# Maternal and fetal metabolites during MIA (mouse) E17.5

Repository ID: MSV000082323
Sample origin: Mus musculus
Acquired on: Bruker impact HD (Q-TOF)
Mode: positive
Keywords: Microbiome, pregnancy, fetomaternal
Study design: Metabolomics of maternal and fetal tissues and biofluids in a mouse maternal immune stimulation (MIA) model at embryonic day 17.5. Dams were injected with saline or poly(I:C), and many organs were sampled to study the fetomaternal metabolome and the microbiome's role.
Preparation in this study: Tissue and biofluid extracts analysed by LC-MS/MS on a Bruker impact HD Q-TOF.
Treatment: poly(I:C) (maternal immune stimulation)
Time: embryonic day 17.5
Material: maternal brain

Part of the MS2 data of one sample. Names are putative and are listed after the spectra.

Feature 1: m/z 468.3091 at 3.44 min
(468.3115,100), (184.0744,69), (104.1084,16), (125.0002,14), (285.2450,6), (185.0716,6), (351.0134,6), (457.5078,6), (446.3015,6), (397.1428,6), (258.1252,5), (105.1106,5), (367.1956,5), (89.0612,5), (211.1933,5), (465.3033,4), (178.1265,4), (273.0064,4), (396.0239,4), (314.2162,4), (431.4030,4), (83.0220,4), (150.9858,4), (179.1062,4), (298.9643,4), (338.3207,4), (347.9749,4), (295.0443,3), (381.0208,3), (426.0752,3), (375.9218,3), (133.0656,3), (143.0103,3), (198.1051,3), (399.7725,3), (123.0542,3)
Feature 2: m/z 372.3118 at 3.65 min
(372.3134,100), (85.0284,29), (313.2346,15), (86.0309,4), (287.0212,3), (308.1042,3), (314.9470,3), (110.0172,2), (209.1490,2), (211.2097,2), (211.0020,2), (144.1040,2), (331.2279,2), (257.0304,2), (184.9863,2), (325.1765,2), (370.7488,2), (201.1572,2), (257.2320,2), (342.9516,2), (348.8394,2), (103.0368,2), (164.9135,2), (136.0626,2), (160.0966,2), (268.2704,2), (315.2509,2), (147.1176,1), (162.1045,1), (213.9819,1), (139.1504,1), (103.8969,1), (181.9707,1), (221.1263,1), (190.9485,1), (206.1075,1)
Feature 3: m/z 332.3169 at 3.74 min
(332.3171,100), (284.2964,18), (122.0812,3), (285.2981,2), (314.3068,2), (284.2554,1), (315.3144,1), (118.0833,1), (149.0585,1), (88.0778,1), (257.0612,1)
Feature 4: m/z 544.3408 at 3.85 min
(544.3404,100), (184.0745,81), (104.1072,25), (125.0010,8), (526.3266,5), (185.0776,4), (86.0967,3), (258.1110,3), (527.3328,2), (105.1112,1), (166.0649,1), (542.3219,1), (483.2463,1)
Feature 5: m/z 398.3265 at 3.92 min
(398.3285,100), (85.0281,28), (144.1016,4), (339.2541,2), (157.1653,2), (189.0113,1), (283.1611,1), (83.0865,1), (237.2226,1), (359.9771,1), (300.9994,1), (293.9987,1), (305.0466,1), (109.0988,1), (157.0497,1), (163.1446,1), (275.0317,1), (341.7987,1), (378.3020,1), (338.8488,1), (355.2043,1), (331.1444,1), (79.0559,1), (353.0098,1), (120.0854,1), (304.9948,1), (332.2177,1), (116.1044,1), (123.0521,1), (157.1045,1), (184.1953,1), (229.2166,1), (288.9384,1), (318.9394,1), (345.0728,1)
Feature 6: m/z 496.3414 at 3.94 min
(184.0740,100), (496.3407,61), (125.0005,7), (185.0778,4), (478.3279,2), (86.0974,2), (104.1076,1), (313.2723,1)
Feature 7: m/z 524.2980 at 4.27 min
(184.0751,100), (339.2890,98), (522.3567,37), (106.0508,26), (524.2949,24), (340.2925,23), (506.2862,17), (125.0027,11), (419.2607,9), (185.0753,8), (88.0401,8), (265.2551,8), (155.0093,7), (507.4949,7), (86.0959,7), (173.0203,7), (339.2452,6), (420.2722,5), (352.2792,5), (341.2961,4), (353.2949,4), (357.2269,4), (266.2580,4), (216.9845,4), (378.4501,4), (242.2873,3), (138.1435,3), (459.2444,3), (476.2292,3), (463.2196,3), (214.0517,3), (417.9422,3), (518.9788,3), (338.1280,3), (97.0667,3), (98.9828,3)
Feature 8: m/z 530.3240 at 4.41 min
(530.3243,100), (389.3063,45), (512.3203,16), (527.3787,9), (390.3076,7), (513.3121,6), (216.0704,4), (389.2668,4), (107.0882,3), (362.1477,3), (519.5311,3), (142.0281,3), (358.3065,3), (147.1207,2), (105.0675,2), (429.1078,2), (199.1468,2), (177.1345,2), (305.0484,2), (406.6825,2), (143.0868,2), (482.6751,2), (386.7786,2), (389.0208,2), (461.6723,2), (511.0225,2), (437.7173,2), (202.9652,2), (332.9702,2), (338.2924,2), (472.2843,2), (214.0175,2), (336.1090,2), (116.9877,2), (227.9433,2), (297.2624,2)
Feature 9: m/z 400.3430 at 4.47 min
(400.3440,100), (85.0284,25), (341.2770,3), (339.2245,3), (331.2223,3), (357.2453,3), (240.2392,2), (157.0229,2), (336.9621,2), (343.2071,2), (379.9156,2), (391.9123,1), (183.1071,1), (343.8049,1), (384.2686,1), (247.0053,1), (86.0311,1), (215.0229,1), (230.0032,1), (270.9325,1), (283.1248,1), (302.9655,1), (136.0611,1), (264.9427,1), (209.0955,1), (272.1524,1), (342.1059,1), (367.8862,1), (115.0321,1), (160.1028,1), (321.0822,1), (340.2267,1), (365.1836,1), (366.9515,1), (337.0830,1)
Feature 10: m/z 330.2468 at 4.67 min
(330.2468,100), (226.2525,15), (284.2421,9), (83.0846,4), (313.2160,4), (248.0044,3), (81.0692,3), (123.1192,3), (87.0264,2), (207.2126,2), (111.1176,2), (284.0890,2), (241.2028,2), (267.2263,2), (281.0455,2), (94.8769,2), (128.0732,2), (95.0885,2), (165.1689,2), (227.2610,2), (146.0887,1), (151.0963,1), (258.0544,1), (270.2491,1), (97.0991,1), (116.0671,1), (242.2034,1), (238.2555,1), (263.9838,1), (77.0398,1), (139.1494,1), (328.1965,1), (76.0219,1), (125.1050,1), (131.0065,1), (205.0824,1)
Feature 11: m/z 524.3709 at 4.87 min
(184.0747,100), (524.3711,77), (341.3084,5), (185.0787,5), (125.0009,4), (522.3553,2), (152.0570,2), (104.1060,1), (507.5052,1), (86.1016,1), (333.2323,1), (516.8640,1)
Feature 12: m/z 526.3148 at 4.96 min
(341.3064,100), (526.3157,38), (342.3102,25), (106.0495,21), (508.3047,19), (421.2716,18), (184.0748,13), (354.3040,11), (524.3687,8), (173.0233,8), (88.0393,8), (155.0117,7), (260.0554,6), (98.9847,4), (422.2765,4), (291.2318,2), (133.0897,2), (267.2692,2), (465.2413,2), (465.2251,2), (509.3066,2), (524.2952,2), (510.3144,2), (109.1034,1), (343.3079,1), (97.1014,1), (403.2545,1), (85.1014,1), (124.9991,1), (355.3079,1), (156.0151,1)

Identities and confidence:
1 (468.3091): lysophosphatidylcholine; LPC 14:0; C22H46NO7P; [M+H]+.
Annotated peaks: 125.0002 C2H6O4P+; 133.0656 C9H9O+; 143.0103 C2H8O5P+; 179.1062 C11H15O2+; 468.3115 C22H47NO7P+ (precursor)
2 (372.3118): Ion formula C21H42NO4+; adduct and structure open.
Annotated peaks: 85.0284 C4H5O2+; 147.1176 C11H15+; 160.0966 C7H14NO3+; 315.2509 C18H35O4+; 372.3134 C21H42NO4+ (precursor)
3 (332.3169): Likely formula C19H41NO3 ([M+H]+, ion C19H42NO3+).
Annotated peaks: 122.0812 C4H12NO3+; 284.2964 C18H38NO+; 314.3068 C19H40NO2+; 332.3171 C19H42NO3+ (precursor)
Structure candidates for C19H41NO3 [M+H]+, most likely first: CCCCCCCCCCCCCCC[N+]([O-])(CCO)CCO (in silico), p=0.20; something else, p=0.80
4 (544.3408): [M+H]+ of LPC 20:4, C28H50NO7P (rule-based lipid annotation). The chain is known only by its carbons and double bonds.
Annotated peaks: 104.1072 C5H14NO+; 125.0010 C2H6O4P+; 526.3266 C28H49NO6P+; 544.3404 C28H51NO7P+ (precursor)
5 (398.3265): [M+H]+ of CAR 16:1, C23H43NO4 (rule-based lipid annotation).
Annotated peaks: 83.0865 C6H11+; 85.0281 C4H5O2+; 144.1016 C7H14NO2+; 237.2226 C16H29O+; 339.2541 C20H35O4+; 398.3285 C23H44NO4+ (precursor)
6 (496.3414): Ion formula C24H51NO7P+; adduct and structure open.
Annotated peaks: 125.0005 C2H6O4P+; 184.0740 C5H15NO4P+; 496.3407 C24H51NO7P+ (precursor)
7 (524.2980): Likely formula C24H46NO9P ([M+H]+, ion C24H47NO9P+). Class: Glycerophospholipids.
Annotated peaks: 86.0959 C5H12N+; 88.0401 C3H6NO2+; 106.0508 C3H8NO3+; 155.0093 C3H8O5P+; 173.0203 C3H10O6P+; 184.0751 C12H10NO+; 339.2890 C21H39O3+; 506.2862 C24H45NO8P+; 524.2949 C24H47NO9P+ (precursor)
8 (530.3240): LPE 22:4, C27H48NO7P, [M+H]+; lysophosphatidylethanolamine by its class-specific fragments. Double-bond position and branching are not determined.
Annotated peaks: 199.1468 C15H19+; 389.2668 C24H37O4+; 389.3063 C25H41O3+; 472.2843 C24H43NO6P+; 530.3243 C27H49NO7P+ (precursor)
9 (400.3430): Ion formula C23H46NO4+; adduct and structure open. Class: Fatty Acyls.
Annotated peaks: 85.0284 C4H5O2+; 136.0611 C4H10NO4+; 400.3440 C23H46NO4+ (precursor)
10 (330.2468): Ion formula C18H36NO2S+; adduct and structure open.
Annotated peaks: 76.0219 C2H6NS+; 77.0398 C6H5+; 81.0692 C6H9+; 83.0846 C6H11+; 87.0264 C4H7S+; 111.1176 C8H15+; 226.2525 C15H32N+; 284.2421 C17H34NS+; 330.2468 C18H36NO2S+ (precursor)
11 (524.3709): Ion formula C26H55NO7P+; adduct and structure open. Class: Glycerophospholipids.
12 (526.3148): [M+H]+ of C24H48NO9P. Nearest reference: LPS 18:0; the fit is partial.
Annotated peaks: 97.1014 C7H13+; 98.9847 H4O4P+; 106.0495 C3H8NO3+; 184.0748 C12H10NO+; 267.2692 C18H35O+; 341.3064 C21H41O3+; 421.2716 C21H42O6P+; 526.3157 C24H49NO9P+ (precursor)
